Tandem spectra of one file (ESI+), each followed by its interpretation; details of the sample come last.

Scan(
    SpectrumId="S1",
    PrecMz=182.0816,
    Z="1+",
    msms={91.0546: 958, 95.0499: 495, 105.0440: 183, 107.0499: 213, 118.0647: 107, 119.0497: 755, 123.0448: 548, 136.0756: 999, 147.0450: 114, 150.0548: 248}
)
Putatively Tyrosine (C9H11NO3, [M+H]+): NC(Cc1ccc(O)cc1)C(=O)O Regioisomers cannot be ruled out by MS2. Compound class: Organic acids and derivatives > Carboxylic acids and derivatives. Eluted at 23 s.
Fragment ions: m/z 147.0450 C9H7O2+ (loss of H2O + NH3) | m/z 136.0756 C8H10NO+ tyrosine immonium | m/z 123.0448 C7H7O2+ (loss of C2H5NO) | m/z 119.0497 C8H7O+ (loss of CH5NO2) | m/z 118.0647 C8H8N+ (loss of CH2O2 + H2O) | m/z 107.0499 C7H7O+ hydroxybenzyl | m/z 95.0499 C6H7O+ from *c1ccc(O)cc1 | m/z 91.0546 C7H7+ benzyl/tropylium

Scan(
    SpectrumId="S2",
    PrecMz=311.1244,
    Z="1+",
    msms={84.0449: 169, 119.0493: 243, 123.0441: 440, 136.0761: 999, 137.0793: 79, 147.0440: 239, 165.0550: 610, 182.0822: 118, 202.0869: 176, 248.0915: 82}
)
Glutamyltyrosine, C14H18N2O6, [M+H]+, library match (level 2). SMILES NC(CCC(=O)NC(Cc1ccc(O)cc1)C(=O)O)C(=O)O Stereochemistry is not determined. Belongs to Carboxylic acids and derivatives. Eluted at 26 s.
Fragment ions: m/z 248.0915 C13H14NO4+ (loss of CH5NO2) | m/z 202.0869 C12H12NO2+ | m/z 182.0822 C9H12NO3+ from *NC(Cc1ccc(O)cc1)C(=O)O | m/z 165.0550 C9H9O3+ from *C(Cc1ccc(O)cc1)C(=O)O | m/z 147.0440 C9H7O2+ | m/z 136.0761 C8H10NO+ tyrosine immonium | m/z 123.0441 C7H7O2+ | m/z 119.0493 C8H7O+ | m/z 84.0449 C4H6NO+

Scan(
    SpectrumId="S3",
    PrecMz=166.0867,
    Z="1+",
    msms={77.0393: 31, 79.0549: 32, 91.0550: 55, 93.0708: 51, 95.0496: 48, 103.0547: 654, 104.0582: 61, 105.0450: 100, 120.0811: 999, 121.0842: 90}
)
Neutral formula C9H11NO2 ([M+H]+); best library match Phenylalanine, SMILES c1cccc(CC(N)C(=O)O)c1. Belongs to Organic acids and derivatives / Carboxylic acids and derivatives. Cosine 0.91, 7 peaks. Eluted at 27 s.
Fragment ions: m/z 120.0811 C8H10N+ phenylalanine immonium | m/z 103.0547 C8H7+ (loss of CH5NO2) | m/z 95.0496 C6H7O+ (loss of C3H5NO) | m/z 93.0708 C7H9+ from *Cc1ccccc1 | m/z 91.0550 C7H7+ benzyl/tropylium | m/z 79.0549 C6H7+ from *c1ccccc1

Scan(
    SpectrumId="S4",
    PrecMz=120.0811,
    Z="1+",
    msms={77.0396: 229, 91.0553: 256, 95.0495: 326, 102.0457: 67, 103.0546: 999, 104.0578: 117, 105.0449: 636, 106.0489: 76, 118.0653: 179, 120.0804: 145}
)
Composition C8H10N+; not identified further. Possibly formed in the source. Confidence 1.00. Eluted at 28 s.
Fragment ions: m/z 120.0804 precursor | m/z 103.0546 C8H7+ (loss of NH3) | m/z 91.0553 C7H7+ (loss of CH3N) | m/z 77.0396 C6H5+ (loss of C2H5N)

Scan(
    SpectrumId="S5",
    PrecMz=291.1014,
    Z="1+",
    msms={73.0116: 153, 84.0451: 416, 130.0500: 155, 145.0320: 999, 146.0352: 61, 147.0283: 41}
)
C11H18N2O5S, seen as [M+H]+. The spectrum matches Glutamyl-S-allylcysteine, C=CCSCC(NC(=O)CCC(N)C(=O)O)C(=O)O (MSI level 2). A positional isomer or stereoisomer could give the same spectrum. Compound class: Organic acids and derivatives / Carboxylic acids and derivatives. Eluted at 42 s.
Fragment ions: m/z 145.0320 C6H9O2S+ from *C(CSCC=C)C(=O)O | m/z 130.0500 C5H8NO3+ from *C(=O)CCC(N)C(=O)O | m/z 84.0451 C4H6NO+ | m/z 73.0116 C3H5S+

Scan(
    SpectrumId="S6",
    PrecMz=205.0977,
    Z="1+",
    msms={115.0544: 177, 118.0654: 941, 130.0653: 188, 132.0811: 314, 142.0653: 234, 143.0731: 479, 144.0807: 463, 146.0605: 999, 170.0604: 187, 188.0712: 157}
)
[M+H]+ of Tryptophan (C11H12N2O2); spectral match. C(N)(Cc1c[nH]c2ccccc12)C(=O)O Stereochemistry is not determined. (Organoheterocyclic compounds / Indoles and derivatives). Eluted at 50 s.
Fragment ions: m/z 188.0712 C11H10NO2+ (loss of NH3) | m/z 170.0604 C11H8NO+ (loss of H2O + NH3) | m/z 146.0605 C9H8NO+ (loss of C2H5NO) | m/z 144.0807 C10H10N+ (loss of CH3NO2) | m/z 142.0653 C10H8N+ (loss of CH5NO2) | m/z 132.0811 C9H10N+ from *Cc1c[nH]c2ccccc12 | m/z 130.0653 C9H8N+ indolylmethyl (quinolinium) | m/z 118.0654 C8H8N+ from *c1c[nH]c2ccccc12 | m/z 115.0544 C9H7+ (loss of C2H6N2O2)

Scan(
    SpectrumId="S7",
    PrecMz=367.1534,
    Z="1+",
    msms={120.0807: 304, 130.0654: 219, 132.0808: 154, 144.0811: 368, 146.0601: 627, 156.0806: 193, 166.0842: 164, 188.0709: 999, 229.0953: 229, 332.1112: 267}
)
[M+H]+ of C17H22N2O7. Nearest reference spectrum 1-beta-D-Glucopyranosyl-L-tryptophan, NC(Cc1cn(C2OC(CO)C(O)C(O)C2O)c2ccccc12)C(=O)O; the fit is partial, so an isomer is as likely. Belongs to Nucleoside and nucleotide analogues. Eluted at 54 s.
Fragment ions: m/z 332.1112 C17H18NO6+ (loss of H2O + NH3) | m/z 188.0709 C11H10NO2+ | m/z 156.0806 C11H10N+ | m/z 146.0601 C9H8NO+ | m/z 144.0811 C10H10N+ | m/z 132.0808 C9H10N+ | m/z 130.0654 C9H8N+

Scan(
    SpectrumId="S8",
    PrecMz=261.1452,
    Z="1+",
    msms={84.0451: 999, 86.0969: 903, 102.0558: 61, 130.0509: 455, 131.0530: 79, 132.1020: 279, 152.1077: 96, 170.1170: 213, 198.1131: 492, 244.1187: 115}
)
[M+H]+ of gamma-Glutamylleucine (C11H20N2O5); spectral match. CC(C)CC(NC(=O)CCC(N)C(=O)O)C(=O)O Stereochemistry is not determined. Compound class: Organic acids and derivatives > Carboxylic acids and derivatives. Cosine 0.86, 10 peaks. Eluted at 55 s.
Fragment ions: m/z 198.1131 C10H16NO3+ (loss of CH5NO2) | m/z 170.1170 C9H16NO2+ (loss of C2H5NO3) | m/z 152.1077 C9H14NO+ | m/z 132.1020 C6H14NO2+ | m/z 130.0509 C5H8NO3+ | m/z 86.0969 C5H12N+ | m/z 84.0451 C4H6NO+

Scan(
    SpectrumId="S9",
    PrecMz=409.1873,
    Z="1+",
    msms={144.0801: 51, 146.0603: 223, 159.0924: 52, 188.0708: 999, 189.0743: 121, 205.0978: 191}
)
Composition C22H25N4O4+; not identified further. Class: Indoles and derivatives. Confidence 0.99. Eluted at 55 s.
Fragment ions: m/z 205.0978 C11H13N2O2+ | m/z 188.0708 C11H10NO2+ | m/z 159.0924 C10H11N2+ | m/z 146.0603 C9H8NO+ | m/z 144.0801 C10H10N+
Possible structures for C11H12N2O2 [2M+H]+ (probability): 30% Tryptophan, NC(Cc1c[nH]c2ccccc12)C(=O)O | 70% not listed

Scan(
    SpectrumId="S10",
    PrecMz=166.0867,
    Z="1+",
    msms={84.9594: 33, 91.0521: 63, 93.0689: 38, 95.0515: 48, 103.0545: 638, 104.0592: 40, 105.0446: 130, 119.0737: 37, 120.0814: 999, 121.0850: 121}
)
C9H11NO2, seen as [M+H]+. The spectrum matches Phenylalanine, NC(Cc1ccccc1)C(=O)O (MSI level 2). Stereochemistry is not determined. (Carboxylic acids and derivatives). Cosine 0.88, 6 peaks. Eluted at 84 s.
Fragment ions: m/z 120.0814 C8H10N+ phenylalanine immonium | m/z 103.0545 C8H7+ (loss of CH5NO2) | m/z 93.0689 C7H9+ from *Cc1ccccc1

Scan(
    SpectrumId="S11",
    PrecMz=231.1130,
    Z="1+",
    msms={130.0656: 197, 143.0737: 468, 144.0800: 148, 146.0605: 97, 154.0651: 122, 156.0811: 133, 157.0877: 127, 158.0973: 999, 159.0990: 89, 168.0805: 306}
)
Level 2: Tetrahydroharman-3-carboxylic acid | C13H14N2O2 | [M+H]+ | CC1NC(C(=O)O)Cc2c1[nH]c1ccccc21 Isomers are not excluded. Class: Alkaloids and derivatives > Harmala alkaloids. Eluted at 107 s.
Fragment ions: m/z 168.0805 C12H10N+ (loss of CH5NO2) | m/z 158.0973 C11H12N+ (loss of C2H3NO2) | m/z 156.0811 C11H10N+ (loss of C2H5NO2) | m/z 154.0651 C11H8N+ (loss of C2H7NO2) | m/z 146.0605 C9H8NO+ (loss of C4H7NO) | m/z 130.0656 C9H8N+ indolylmethyl (quinolinium)

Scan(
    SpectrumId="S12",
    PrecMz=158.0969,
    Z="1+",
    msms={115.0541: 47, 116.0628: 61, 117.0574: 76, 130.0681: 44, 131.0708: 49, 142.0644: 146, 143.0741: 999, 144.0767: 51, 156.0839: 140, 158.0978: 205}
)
Likely formula C11H11N ([M+H]+, ion C11H12N+). Confidence 0.79. Eluted at 117 s.
Fragment ions: m/z 158.0978 precursor | m/z 142.0644 C10H8N+ (loss of CH4) | m/z 115.0541 C9H7+ (loss of C2H5N)

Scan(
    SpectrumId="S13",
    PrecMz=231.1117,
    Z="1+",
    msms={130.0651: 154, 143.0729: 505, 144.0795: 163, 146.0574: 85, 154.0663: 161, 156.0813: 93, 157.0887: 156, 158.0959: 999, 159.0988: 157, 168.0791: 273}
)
[M+H]+ of Tetrahydroharman-3-carboxylic acid (C13H14N2O2); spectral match. CC1NC(C(=O)O)Cc2c1[nH]c1ccccc21. Compound class: Harmala alkaloids. Eluted at 151 s.
Fragment ions: m/z 158.0959 C11H12N+ (loss of C2H3NO2) | m/z 156.0813 C11H10N+ (loss of C2H5NO2) | m/z 154.0663 C11H8N+ (loss of C2H7NO2) | m/z 130.0651 C9H8N+ indolylmethyl (quinolinium)

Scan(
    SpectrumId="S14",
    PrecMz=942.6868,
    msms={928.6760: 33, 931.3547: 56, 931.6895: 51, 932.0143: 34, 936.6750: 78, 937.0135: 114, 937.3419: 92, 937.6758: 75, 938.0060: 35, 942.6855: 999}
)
No confident match or formula. Eluted at 191 s.

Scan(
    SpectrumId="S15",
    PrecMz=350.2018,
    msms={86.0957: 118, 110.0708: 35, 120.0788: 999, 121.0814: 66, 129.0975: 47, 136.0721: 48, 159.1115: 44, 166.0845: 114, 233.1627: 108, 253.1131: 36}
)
Unknown. Eluted at 197 s.

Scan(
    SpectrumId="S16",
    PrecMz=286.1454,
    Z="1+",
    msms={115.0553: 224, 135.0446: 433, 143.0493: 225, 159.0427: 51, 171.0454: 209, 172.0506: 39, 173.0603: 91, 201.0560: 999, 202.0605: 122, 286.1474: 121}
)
Neutral formula C17H19NO3 ([M+H]+); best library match Piperine, SMILES O=C(C=CC=Cc1ccc2c(c1)OCO2)N1CCCCC1. No standard was run, so an isomer is possible. (Alkaloids and derivatives). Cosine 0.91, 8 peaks. Eluted at 362 s.
Fragment ions: m/z 286.1474 precursor | m/z 201.0560 C12H9O3+ from *C(=O)C=CC=Cc1ccc2c(c1)OCO2 | m/z 173.0603 C11H9O2+ from *C=CC=Cc1ccc2c(c1)OCO2 | m/z 171.0454 C11H7O2+ | m/z 143.0493 C10H7O+ | m/z 135.0446 C8H7O2+ | m/z 115.0553 C9H7+

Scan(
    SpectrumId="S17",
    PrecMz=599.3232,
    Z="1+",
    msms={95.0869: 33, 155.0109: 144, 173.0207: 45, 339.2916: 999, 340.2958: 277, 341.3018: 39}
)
Likely formula C27H51O12P ([M+H]+, ion C27H52O12P+). Class: Glycerophospholipids. Confidence 0.98. Eluted at 417 s.
Fragment ions: m/z 339.2916 C21H39O3+ | m/z 173.0207 C3H10O6P+ | m/z 155.0109 C3H8O5P+

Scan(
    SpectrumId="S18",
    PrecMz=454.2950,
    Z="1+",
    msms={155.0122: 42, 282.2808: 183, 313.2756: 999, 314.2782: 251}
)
[M+H]+ of LPE 16:0, C21H44NO7P (rule-based lipid annotation). Eluted at 418 s.
Fragment ions: m/z 313.2756 C19H37O3+ | m/z 282.2808 C18H36NO+

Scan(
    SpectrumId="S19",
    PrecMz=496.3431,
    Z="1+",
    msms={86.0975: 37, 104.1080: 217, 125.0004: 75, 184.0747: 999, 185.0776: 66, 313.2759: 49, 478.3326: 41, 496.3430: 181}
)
Level 3: LPC 16:0 | C24H50NO7P | [M+H]+. The spectrum gives chain length, not branching or attachment site. Eluted at 421 s.
Fragment ions: m/z 496.3430 precursor | m/z 478.3326 C24H49NO6P+ (loss of H2O) | m/z 313.2759 C19H37O3+ | m/z 125.0004 C2H6O4P+ | m/z 104.1080 C5H14NO+

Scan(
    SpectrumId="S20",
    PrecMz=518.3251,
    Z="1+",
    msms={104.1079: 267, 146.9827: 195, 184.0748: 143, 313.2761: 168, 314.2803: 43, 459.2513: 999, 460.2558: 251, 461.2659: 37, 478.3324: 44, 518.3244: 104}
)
Level 3: C24H50NO7P | [M+Na]+ | LPC 16:0 or isomer. Compound class: lysophosphatidylcholine. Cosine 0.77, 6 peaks. Eluted at 422 s.
Fragment ions: m/z 459.2513 C21H41NaO7P+ (loss of C3H9N) | m/z 313.2761 C19H37O3+ | m/z 146.9827 C2H5NaO4P+ | m/z 104.1079 C5H14NO+

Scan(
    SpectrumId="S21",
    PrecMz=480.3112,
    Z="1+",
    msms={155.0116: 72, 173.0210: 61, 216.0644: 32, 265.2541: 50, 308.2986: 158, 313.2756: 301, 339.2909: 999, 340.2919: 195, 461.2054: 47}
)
Lipid: LPE 18:1 (C23H46NO7P, [M+H]+). Double-bond position and branching are not determined. Eluted at 428 s.
Fragment ions: m/z 339.2909 C21H39O3+ | m/z 313.2756 C19H37O3+ | m/z 265.2541 C18H33O+ | m/z 173.0210 C3H10O6P+ | m/z 155.0116 C3H8O5P+

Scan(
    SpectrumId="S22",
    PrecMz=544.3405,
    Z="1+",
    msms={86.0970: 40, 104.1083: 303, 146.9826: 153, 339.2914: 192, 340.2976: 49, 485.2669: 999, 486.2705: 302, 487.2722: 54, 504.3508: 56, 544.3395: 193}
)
Likely formula C26H52NO7P ([M+Na]+, ion C26H52NNaO7P+). Class: Glycerophospholipids. Confidence 0.99. Eluted at 432 s.
Fragment ions: m/z 544.3395 precursor | m/z 504.3508 C26H51NO6P+ (loss of HNaO) | m/z 485.2669 C23H43NaO7P+ (loss of C3H9N) | m/z 339.2914 C21H39O3+ | m/z 146.9826 C2H5NaO4P+ | m/z 104.1083 C5H14NO+

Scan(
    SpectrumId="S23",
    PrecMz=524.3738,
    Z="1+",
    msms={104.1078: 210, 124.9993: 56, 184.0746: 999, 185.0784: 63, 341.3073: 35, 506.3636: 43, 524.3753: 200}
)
LPC 18:0, C26H54NO7P, [M+H]+; lysophosphatidylcholine by its class-specific fragments. The spectrum gives chain length, not branching or attachment site. Eluted at 459 s.
Fragment ions: m/z 524.3753 precursor | m/z 506.3636 C26H53NO6P+ (loss of H2O) | m/z 124.9993 C2H6O4P+ | m/z 104.1078 C5H14NO+

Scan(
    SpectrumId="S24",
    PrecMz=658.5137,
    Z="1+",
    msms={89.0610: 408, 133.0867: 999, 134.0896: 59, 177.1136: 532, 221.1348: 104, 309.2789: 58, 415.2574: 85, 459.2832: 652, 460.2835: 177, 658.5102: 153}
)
Likely formula C33H68O11 ([M+NH4]+, ion C33H72NO11+). Class: Organooxygen compounds. Confidence 0.92. Eluted at 484 s.
Fragment ions: m/z 658.5102 precursor | m/z 459.2832 C20H43O11+ | m/z 415.2574 C18H39O10+ | m/z 309.2789 C20H37O2+ | m/z 221.1348 C17H17+ | m/z 177.1136 C8H17O4+ | m/z 133.0867 C6H13O3+ | m/z 89.0610 C4H9O2+
Possible structures for C33H68O11 [M+NH4]+ (probability): 13% CCCCCCCCCCCC(C)OCCOCCOCCOCCOCCOCCOCCOCCOCCOCCO | 11% C13-Alcohol-10-ethoxylate, CCCCCCCCCCCCCOCCOCCOCCOCCOCCOCCOCCOCCOCCOCCO | 76% not listed

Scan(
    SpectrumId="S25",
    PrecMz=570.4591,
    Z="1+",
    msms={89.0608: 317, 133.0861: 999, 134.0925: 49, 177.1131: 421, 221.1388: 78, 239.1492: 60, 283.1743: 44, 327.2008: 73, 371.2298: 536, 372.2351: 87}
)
Likely formula C29H60O9 ([M+NH4]+, ion C29H64NO9+). Class: Organooxygen compounds. Confidence 0.94. Eluted at 487 s.
Fragment ions: m/z 371.2298 C16H35O9+ | m/z 327.2008 C14H31O8+ | m/z 283.1743 C12H27O7+ | m/z 239.1492 C10H23O6+ | m/z 221.1388 C10H21O5+ | m/z 177.1131 C8H17O4+ | m/z 133.0861 C6H13O3+ | m/z 89.0608 C4H9O2+
Possible structures for C29H60O9 [M+NH4]+ (probability): 26% CCCCCCCCCCCC(C)OCCOCCOCCOCCOCCOCCOCCOCCO | 14% CCCCCCCCCCCCCOCCOCCOCCOCCOCCOCCOCCOCCO | 4% CCCCCCCCCCC(CC)OCCOCCOCCOCCOCCOCCOCCOCCO (in silico) | 3% CCCCCCC(CCCCCC)OCCOCCOCCOCCOCCOCCOCCOCCO (in silico) | 53% not listed

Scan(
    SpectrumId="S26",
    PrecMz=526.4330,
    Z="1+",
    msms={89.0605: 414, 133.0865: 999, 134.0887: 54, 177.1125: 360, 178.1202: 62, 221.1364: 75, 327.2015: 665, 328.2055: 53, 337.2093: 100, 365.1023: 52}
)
Likely formula C27H56O8 ([M+NH4]+, ion C27H60NO8+). Class: Organooxygen compounds. Confidence 0.96. Eluted at 489 s.
Fragment ions: m/z 327.2015 C14H31O8+
Possible structures for C27H56O8 [M+NH4]+ (probability): 19% CCCCCCCCCCCCCOCCOCCOCCOCCOCCOCCOCCO | 10% CCCCCCCCCCCC(C)OCCOCCOCCOCCOCCOCCOCCO (in silico) | 71% not listed

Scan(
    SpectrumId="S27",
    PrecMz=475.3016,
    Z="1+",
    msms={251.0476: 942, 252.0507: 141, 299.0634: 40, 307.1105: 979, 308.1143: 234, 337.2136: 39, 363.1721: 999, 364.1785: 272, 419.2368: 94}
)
Likely formula C28H43O4P ([M+H]+, ion C28H44O4P+). Class: Organic phosphoric acids and derivatives. Confidence 0.90. Eluted at 497 s.
Fragment ions: m/z 419.2368 C24H36O4P+ (loss of C4H8) | m/z 363.1721 C20H28O4P+ | m/z 307.1105 C16H20O4P+
Possible structures for C28H43O4P [M+H]+ (probability): 30% bis(2,4-ditert-butylphenyl) hydrogen phosphate, CC(C)(C)c1ccc(OP(=O)(O)Oc2ccc(C(C)(C)C)cc2C(C)(C)C)c(C(C)(C)C)c1 | 7% bis(2,6-ditert-butylphenyl) hydrogen phosphate, CC(C)(C)c1cccc(C(C)(C)C)c1OP(=O)(O)Oc1c(C(C)(C)C)cccc1C(C)(C)C | 4% CC(C)(C)CC(C)(C)c1ccc(OP(=O)(O)Oc2ccc(C(C)(C)CC(C)(C)C)cc2)cc1 | 3% bis(3,5-ditert-butylphenyl) hydrogen phosphate, CC(C)(C)c1cc(OP(=O)(O)Oc2cc(C(C)(C)C)cc(C(C)(C)C)c2)cc(C(C)(C)C)c1 | 56% not listed

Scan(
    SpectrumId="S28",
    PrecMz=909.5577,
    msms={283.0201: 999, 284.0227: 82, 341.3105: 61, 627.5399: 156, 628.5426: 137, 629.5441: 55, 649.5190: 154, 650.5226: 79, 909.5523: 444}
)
No annotation. Eluted at 530 s.

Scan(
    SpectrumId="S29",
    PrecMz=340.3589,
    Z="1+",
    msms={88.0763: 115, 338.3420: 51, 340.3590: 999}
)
Likely formula C22H45NO ([M+H]+, ion C22H46NO+). Confidence 0.93. Eluted at 600 s.
Fragment ions: m/z 340.3590 precursor | m/z 88.0763 C4H10NO+
Possible structures for C22H45NO [M+H]+ (probability): 15% 4-octadecylmorpholine, CCCCCCCCCCCCCCCCCCN1CCOCC1 | 4% N-octadecylbutanamide, CCCCCCCCCCCCCCCCCCNC(=O)CCC | 81% not listed

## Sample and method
Source given for the study: food metagenome
Acquired on: maXis
Run details: method: C18 reverse phase UHPLC, ESI positive, Bruker maXis impact HD; extract: ethanol-water (19:1); food category: food_source_plant; material: Hummus; setting: solid material, frozen
Project: GFOP - Food - Beverage - Data set 1
